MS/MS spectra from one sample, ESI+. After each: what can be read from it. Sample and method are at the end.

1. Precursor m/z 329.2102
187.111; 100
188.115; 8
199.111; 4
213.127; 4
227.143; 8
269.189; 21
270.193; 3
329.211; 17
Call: Composition C21H29O3+; not identified further. Retention 601 s.
Fragment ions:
  187.111 C13H15O+ (loss of C8H14O2)
  227.143 C16H19O+ (loss of C5H10O2)
  269.189 C19H25O+ (loss of C2H4O2)
  329.211 C21H29O3+ (precursor)

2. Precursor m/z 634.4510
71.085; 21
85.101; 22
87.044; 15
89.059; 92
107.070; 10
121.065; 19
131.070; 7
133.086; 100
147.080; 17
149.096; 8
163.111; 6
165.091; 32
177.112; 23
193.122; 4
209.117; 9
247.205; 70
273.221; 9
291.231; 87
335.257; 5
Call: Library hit: Nonoxynol-9; C33H60O10; [M+NH4]+; O(CCOCCOCCOCCOCCOCCO)CCOCCOCCOc1ccc(CCCCCCCCC)cc1. Class: Benzenoids / Phenol ethers. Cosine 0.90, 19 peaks. Retention 592 s.
Fragment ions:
  71.085 C5H11+
  85.101 C6H13+
  87.044 C4H7O2+
  89.059 C4H9O2+
  107.070 C4H11O3+
  121.065 C8H9O+
  131.070 C6H11O3+
  133.086 C6H13O3+
  147.080 C10H11O+
  149.096 C10H13O+
  163.111 C11H15O+
  165.091 C10H13O2+
  177.112 C8H17O4+
  193.122 C12H17O2+
  209.117 C12H17O3+
  247.205 C17H27O+
  273.221 C19H29O+
  291.231 C19H31O2+
  335.257 C21H35O3+

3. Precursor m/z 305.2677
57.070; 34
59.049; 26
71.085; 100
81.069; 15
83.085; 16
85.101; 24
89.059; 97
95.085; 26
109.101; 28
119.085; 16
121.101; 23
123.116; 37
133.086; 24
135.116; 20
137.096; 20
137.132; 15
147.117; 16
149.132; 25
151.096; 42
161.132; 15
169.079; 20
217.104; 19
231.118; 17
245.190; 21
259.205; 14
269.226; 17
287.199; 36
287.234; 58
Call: Likely formula C17H36O4 ([M+H]+, ion C17H37O4+). Retention 590 s.
Chance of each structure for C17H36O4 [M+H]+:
  2-[2-(2-undecoxyethoxy)ethoxy]ethanol, CCCCCCCCCCCOCCOCCOCCO 0.20
  other 0.80
Fragment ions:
  57.070 C4H9+
  59.049 C3H7O+
  71.085 C5H11+
  81.069 C6H9+
  83.085 C6H11+
  85.101 C6H13+
  95.085 C7H11+
  109.101 C8H13+ (loss of C9H24O4)
  119.085 C9H11+ (loss of C8H26O4)
  121.101 C9H13+ (loss of C8H24O4)
  123.116 C9H15+ (loss of C8H22O4)
  135.116 C10H15+ (loss of C7H22O4)
  137.096 C9H13O+ (loss of C8H24O3)
  137.132 C10H17+ (loss of C7H20O4)
  147.117 C11H15+ (loss of C6H22O4)
  149.132 C11H17+ (loss of C6H20O4)
  151.096 C6H15O4+ (loss of C11H22)
  161.132 C12H17+ (loss of C5H20O4)

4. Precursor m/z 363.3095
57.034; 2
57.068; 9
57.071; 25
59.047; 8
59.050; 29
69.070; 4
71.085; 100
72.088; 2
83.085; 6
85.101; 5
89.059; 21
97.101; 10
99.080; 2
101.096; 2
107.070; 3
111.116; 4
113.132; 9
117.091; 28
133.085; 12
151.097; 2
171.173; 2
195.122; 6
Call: Likely formula C20H42O5 ([M+H]+, ion C20H43O5+). Class: Organooxygen compounds. Retention 608 s.
Chance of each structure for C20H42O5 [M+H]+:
  CCCCC(CC)COCC(C)OCC(C)OCC(C)OCC(C)O 0.17
  CCCCCCCCOCC(C)OCC(C)OCC(C)OCC(C)O 0.14
  3,6,9,12-Tetraoxatetracosan-1-ol, CCCCCCCCCCCCOCCOCCOCCOCCO 0.07
  2-[2-[2-(2-octoxypropoxy)propoxy]propoxy]propan-1-ol, CCCCCCCCOC(C)COC(C)COC(C)COC(C)CO 0.04
  CCCCC(CC)COC(C)COC(C)COC(C)COC(C)CO 0.03
  other 0.55
Fragment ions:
  57.071 C4H9+
  59.050 C3H7O+
  69.070 C5H9+
  71.085 C5H11+
  83.085 C6H11+
  85.101 C6H13+
  97.101 C7H13+
  111.116 C8H15+
  113.132 C8H17+
  117.091 C6H13O2+
  195.122 C8H19O5+ (loss of C12H24)

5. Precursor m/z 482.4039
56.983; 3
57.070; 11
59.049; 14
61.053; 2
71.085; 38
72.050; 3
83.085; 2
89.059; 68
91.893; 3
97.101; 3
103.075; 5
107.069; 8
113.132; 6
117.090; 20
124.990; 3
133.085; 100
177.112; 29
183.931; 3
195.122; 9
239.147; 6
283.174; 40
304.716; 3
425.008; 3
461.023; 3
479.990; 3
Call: Likely formula C25H52O7 ([M+NH4]+, ion C25H56NO7+). Class: Organooxygen compounds. Retention 620 s.
Chance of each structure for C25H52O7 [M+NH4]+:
  CCCCCCCCCCCCCOCCOCCOCCOCCOCCOCCO 0.30
  CC(C)CCCCCCCCCCOCCOCCOCCOCCOCCOCCO 0.11
  other 0.59
Fragment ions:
  57.070 C4H9+
  59.049 C3H7O+
  71.085 C5H11+
  103.075 C5H11O2+
  107.069 C4H11O3+
  113.132 C8H17+
  117.090 C6H13O2+
  195.122 C8H19O5+
  283.174 C12H27O7+ (loss of C13H29N)

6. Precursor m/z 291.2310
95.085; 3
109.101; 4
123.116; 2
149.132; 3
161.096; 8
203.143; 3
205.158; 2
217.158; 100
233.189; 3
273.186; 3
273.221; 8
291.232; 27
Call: Composition C19H31O2+; not identified further. Retention 613 s.
Fragment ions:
  109.101 C8H13+ (loss of C11H18O2)
  161.096 C11H13O+ (loss of C8H18O)
  217.158 C15H21O+ (loss of C4H10O)
  273.221 C19H29O+ (loss of H2O)
  291.232 C19H31O2+ (precursor)

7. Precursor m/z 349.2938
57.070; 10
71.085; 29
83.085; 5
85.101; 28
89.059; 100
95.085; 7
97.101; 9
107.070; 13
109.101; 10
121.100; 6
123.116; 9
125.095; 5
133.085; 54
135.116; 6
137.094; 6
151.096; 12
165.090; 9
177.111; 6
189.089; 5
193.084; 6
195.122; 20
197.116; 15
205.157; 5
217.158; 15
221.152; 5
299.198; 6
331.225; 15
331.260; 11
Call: Likely formula C19H40O5 ([M+H]+, ion C19H41O5+). Class: Organooxygen compounds. Retention 589 s.
Chance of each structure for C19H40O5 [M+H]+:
  2-[2-[2-(2-undecoxyethoxy)ethoxy]ethoxy]ethanol, CCCCCCCCCCCOCCOCCOCCOCCO 0.43
  other 0.57
Fragment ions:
  57.070 C4H9+
  71.085 C5H11+
  83.085 C6H11+
  85.101 C6H13+
  95.085 C7H11+
  97.101 C7H13+
  107.070 C4H11O3+
  109.101 C8H13+
  121.100 C9H13+
  123.116 C9H15+
  125.095 C8H13O+
  135.116 C10H15+
  151.096 C6H15O4+ (loss of C13H26O)
  195.122 C8H19O5+ (loss of C11H22)

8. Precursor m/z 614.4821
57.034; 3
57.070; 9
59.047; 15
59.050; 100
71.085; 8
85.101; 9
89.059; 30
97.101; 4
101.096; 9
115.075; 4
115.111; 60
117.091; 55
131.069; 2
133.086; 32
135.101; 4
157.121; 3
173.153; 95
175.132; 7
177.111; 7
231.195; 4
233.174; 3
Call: Likely formula C31H64O10 ([M+NH4]+, ion C31H68NO10+). Class: Organooxygen compounds. Retention 604 s.
Fragment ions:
  57.070 C4H9+
  59.050 C3H7O+
  71.085 C5H11+
  85.101 C6H13+
  89.059 C4H9O2+
  97.101 C7H13+
  101.096 C6H13O+
  115.111 C7H15O+
  117.091 C6H13O2+
  133.086 C6H13O3+
  173.153 C10H21O2+
  175.132 C9H19O3+
  177.111 C8H17O4+

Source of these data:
Source given for the study: environmental samples
Acquired on: LTQ Orbitrap Elite
Run details: site: Border Field; latitude and longitude as deposited: 32.54 N, 117.12 W; material: aerosol; setting: coastal air; method: LC-MS/MS positive mode, LTQ Orbitrap Elite
Project: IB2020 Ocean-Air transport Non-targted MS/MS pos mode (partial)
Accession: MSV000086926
